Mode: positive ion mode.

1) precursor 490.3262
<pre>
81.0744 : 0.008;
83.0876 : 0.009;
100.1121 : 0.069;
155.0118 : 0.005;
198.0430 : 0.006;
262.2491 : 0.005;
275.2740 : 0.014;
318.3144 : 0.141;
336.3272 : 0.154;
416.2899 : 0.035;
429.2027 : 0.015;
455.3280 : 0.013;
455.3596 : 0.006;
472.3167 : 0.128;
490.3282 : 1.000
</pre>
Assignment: Fragments: 472.3167 C25H47NO5P+, 416.2899 C22H43NO4P+, 336.3272 C22H42NO+, 318.3144 C22H40N+, 275.2740 C20H35+, 100.1121 C6H14N+. Ion C25H49NO6P+; neutral C25H48NO6P, RDBE 3; structure open. RT 142 s.

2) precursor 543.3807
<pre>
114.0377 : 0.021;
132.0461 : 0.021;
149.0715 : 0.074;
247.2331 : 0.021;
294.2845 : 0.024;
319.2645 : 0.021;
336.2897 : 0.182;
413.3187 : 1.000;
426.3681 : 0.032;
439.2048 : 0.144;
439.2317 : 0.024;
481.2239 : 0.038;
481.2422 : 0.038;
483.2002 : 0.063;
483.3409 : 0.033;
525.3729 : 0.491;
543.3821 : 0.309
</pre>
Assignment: Fragment formulas: 525.3729 C29H53N2O4S+, 413.3187 C23H45N2O2S+, 336.2897 C21H38NO2+, 149.0715 C8H9N2O+. Likely formula C29H54N2O5S ([M+H]+, ion C29H55N2O5S+). RT 193 s.
Candidates for C29H54N2O5S [M+H]+, with the chance of each: 17% CCCCCCCCC=CCCCCCCCC(=O)SCCNC(=O)CCNC(=O)C(O)C(C)(C)CO (in silico); 83% not listed

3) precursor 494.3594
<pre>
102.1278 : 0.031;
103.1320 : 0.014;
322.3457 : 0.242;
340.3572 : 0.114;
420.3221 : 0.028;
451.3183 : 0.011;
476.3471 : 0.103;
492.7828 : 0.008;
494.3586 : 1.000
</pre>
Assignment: Lipid LPE O-20:1 (C25H52NO6P, [M+H]+); chains and positions are not fixed. RT 227 s.

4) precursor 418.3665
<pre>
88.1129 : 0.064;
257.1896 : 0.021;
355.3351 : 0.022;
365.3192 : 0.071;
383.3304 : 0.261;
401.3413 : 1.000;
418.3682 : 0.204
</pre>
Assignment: Peaks explained: 401.3413 C27H45O2+, 383.3304 C27H43O+. The ion is C27H48NO2+. RT 250 s.

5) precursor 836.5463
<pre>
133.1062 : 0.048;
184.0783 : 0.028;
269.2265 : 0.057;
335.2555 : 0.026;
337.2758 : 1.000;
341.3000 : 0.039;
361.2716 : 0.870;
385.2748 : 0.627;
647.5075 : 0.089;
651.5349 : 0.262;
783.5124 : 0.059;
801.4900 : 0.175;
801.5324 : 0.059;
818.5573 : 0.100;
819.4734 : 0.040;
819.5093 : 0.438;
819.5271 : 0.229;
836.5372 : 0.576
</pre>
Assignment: Fragments: 783.5124 C43H76O10P+, 385.2748 C25H37O3+, 361.2716 C23H37O3+, 269.2265 C20H29+. The ion is C46H79NO10P+. Class: Glycerophospholipids. RT 274 s.

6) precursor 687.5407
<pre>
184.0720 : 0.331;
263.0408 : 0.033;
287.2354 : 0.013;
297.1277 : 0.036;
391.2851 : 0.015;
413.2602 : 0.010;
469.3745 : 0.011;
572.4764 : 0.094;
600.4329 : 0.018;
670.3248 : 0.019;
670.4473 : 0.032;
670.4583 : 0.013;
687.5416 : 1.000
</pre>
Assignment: Fragment formulas: 572.4764 C33H67NO4P+, 184.0720 C5H15NO4P+. [M+H]+ of SM 33:2;O2, C38H75N2O6P (rule-based lipid annotation). RT 301 s.

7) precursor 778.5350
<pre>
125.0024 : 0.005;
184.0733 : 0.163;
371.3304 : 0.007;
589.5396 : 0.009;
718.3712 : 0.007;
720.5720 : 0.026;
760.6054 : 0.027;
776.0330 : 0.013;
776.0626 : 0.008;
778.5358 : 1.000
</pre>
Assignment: PC 36:6, C44H76NO8P, [M+H]+; phosphatidylcholine by its class-specific fragments. RT 314 s.

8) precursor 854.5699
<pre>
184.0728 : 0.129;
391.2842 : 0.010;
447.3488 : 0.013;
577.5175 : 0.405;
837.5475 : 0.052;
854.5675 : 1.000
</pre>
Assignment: Fragments: 837.5475 C43H82O13P+, 577.5175 C37H69O4+, 184.0728 C5H15NO4P+. Precursor ion composition C43H85NO13P+; no structure assigned. RT 338 s.

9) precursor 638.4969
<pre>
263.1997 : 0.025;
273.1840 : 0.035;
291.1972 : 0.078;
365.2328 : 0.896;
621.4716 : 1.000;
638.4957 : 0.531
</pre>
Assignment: Formula only (level 4): C37H64O7, [M+NH4]+. RT 349 s.

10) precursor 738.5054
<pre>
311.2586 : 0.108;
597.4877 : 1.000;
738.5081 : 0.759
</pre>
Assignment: The ion is C41H73NO8P+. Class: Glycerophospholipids. RT 350 s.

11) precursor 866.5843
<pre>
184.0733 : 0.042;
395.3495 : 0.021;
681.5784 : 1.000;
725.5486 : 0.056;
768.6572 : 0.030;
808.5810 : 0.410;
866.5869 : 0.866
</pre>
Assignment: PS 42:5, C48H84NO10P, [M+H]+; phosphatidylserine by its class-specific fragments. Only the total of carbons and double bonds is known. RT 390 s.

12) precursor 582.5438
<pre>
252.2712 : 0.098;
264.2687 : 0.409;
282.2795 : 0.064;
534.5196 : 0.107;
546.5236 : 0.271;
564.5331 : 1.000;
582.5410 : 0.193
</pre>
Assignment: Main product ions: 564.5331 C36H70NO3+, 546.5236 C36H68NO2+, 282.2795 C18H36NO+, 264.2687 C18H34N+. Lipid Cer 36:1;O3 (C36H71NO4, [M+H]+); chains and positions are not fixed. RT 393 s.

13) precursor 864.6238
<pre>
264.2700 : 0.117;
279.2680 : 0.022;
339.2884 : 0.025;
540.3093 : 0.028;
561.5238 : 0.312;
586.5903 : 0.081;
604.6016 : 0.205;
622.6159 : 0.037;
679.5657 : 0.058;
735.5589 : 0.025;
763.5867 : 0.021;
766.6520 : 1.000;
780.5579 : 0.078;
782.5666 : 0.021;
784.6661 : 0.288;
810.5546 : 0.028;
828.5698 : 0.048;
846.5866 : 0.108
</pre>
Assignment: Fragments: 784.6661 C46H90NO8+, 766.6520 C46H88NO7+, 561.5238 C37H69O3+. Likely formula C46H89NO11S ([M+H]+, ion C46H90NO11S+). Class: Sphingolipids. RT 399 s.

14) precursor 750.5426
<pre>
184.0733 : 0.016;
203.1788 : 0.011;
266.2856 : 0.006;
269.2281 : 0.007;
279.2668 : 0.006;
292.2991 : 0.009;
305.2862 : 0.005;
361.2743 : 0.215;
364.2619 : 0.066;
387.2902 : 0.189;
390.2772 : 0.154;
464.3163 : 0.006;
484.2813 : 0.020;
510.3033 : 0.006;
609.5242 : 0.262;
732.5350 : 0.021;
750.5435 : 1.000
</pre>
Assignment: Assigned ions: 732.5350 C43H75NO6P+, 387.2902 C25H39O3+, 361.2743 C23H37O3+. The ion is C43H77NO7P+. Class: Glycerophospholipids. RT 401 s.

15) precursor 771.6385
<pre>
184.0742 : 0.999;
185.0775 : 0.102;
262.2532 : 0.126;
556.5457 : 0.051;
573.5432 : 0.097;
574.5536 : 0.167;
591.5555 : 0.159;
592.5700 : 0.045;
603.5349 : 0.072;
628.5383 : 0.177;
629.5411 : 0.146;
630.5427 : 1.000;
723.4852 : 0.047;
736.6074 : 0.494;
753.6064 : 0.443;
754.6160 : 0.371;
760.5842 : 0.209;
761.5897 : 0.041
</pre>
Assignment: SM 39:2;O2, C44H87N2O6P, [M+H]+; sphingomyelin by its class-specific fragments. RT 414 s.

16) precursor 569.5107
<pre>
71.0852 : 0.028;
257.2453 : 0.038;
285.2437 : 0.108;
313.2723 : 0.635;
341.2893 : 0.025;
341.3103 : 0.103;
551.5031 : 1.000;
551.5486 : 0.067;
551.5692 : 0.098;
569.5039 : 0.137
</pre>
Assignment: The ion is C35H69O5+. Class: Glycerolipids. RT 421 s.

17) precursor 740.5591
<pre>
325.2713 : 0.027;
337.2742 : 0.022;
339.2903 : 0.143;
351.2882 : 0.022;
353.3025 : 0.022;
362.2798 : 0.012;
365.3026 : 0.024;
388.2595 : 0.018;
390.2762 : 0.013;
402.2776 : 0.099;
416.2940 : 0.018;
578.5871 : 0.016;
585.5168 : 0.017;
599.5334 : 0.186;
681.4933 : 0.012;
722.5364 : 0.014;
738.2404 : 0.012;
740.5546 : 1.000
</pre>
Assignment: Best ion formula, uncertain: C42H79NO7P+. RT 424 s.

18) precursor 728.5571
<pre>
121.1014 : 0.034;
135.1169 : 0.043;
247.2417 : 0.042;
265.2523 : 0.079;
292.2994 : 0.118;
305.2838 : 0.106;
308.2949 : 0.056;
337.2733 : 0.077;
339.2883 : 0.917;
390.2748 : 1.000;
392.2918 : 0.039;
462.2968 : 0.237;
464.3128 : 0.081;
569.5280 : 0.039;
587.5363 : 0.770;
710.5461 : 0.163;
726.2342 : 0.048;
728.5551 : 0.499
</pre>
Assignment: The ion is C41H79NO7P+. Class: Glycerophospholipids. RT 439 s.

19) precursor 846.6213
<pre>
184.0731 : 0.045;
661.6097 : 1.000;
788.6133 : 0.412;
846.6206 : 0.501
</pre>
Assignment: Likely formula C46H88NO10P ([M+H]+, ion C46H89NO10P+). RT 446 s.

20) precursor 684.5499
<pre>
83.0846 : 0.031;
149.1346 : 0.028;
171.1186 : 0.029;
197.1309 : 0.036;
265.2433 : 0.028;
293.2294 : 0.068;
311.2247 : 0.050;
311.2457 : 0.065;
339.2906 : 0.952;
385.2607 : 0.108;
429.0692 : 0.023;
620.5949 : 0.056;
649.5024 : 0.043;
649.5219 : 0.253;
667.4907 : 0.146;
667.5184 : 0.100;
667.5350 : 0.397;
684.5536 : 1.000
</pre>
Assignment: Main product ions: 649.5219 C43H69O4+, 339.2906 C21H39O3+. Best ion formula, uncertain: C43H74NO5+. RT 452 s.

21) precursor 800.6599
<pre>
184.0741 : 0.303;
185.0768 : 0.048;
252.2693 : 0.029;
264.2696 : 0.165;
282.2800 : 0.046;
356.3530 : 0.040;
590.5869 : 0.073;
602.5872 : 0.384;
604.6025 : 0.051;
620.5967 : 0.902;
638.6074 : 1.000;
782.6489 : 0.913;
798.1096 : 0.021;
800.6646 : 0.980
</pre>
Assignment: Formula C46H89NO9 ([M+H]+), rings plus double bonds: 3. No structure assigned. RT 453 s.

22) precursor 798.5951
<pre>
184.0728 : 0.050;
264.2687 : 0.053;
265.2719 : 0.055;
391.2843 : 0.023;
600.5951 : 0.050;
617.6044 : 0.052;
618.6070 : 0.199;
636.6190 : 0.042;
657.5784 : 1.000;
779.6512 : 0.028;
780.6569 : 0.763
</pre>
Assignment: The ion is C45H85NO8P+. Class: Glycerophospholipids. RT 457 s.

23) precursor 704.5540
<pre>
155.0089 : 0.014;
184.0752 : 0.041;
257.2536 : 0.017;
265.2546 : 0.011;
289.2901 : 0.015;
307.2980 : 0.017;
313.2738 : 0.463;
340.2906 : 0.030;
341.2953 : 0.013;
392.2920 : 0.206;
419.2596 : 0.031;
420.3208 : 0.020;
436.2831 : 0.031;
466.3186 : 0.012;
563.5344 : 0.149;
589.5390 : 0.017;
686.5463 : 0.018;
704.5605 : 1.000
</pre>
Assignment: The ion is C39H79NO7P+. RT 462 s.

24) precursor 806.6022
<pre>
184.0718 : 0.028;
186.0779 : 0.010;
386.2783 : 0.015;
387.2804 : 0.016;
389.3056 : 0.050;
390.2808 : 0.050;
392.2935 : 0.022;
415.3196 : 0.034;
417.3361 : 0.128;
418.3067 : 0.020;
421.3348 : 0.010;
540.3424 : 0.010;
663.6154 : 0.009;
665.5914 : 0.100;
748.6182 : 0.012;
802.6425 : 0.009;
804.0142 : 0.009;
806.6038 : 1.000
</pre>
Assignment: Likely formula C47H84NO7P ([M+H]+, ion C47H85NO7P+). Class: Glycerophospholipids. RT 463 s.

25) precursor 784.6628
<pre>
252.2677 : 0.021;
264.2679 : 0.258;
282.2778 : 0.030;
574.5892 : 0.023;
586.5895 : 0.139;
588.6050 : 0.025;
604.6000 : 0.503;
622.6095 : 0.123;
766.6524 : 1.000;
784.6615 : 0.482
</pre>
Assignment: The ion is C46H90NO8+. Class: Sphingolipids. RT 464 s.

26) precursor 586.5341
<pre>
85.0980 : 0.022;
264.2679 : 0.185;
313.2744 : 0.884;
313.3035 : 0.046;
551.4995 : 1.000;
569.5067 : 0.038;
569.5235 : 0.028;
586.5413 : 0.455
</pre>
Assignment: Best ion formula, uncertain: C35H72NO5+. RT 466 s.

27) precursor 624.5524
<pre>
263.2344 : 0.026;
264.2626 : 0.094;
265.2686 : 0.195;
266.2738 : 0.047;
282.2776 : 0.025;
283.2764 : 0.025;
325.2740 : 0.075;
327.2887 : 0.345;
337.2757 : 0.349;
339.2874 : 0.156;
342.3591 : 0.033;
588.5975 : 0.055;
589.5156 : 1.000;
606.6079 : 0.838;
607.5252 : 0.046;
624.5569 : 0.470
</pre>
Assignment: The ion is C38H74NO5+. Class: Glycerolipids. RT 469 s.

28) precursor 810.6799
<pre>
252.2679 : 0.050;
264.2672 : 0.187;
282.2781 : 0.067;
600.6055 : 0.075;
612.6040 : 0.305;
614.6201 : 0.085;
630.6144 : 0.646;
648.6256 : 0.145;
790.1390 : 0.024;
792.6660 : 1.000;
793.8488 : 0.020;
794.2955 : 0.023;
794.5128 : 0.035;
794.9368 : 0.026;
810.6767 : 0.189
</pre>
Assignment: The ion is C48H92NO8+. Class: Sphingolipids. RT 470 s.

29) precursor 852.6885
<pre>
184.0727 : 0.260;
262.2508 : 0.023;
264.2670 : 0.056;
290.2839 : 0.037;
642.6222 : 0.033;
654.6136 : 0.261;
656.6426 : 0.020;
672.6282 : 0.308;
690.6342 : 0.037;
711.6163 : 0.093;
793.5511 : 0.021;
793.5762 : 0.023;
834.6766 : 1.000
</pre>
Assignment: Likely formula C50H93NO9 ([M+H]+, ion C50H94NO9+). Class: Sphingolipids. RT 471 s.

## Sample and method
Organism: Mus musculus
Health: control
Material: sciatic nerve
Genotype: db/m
Enos background: +/+
Dataset: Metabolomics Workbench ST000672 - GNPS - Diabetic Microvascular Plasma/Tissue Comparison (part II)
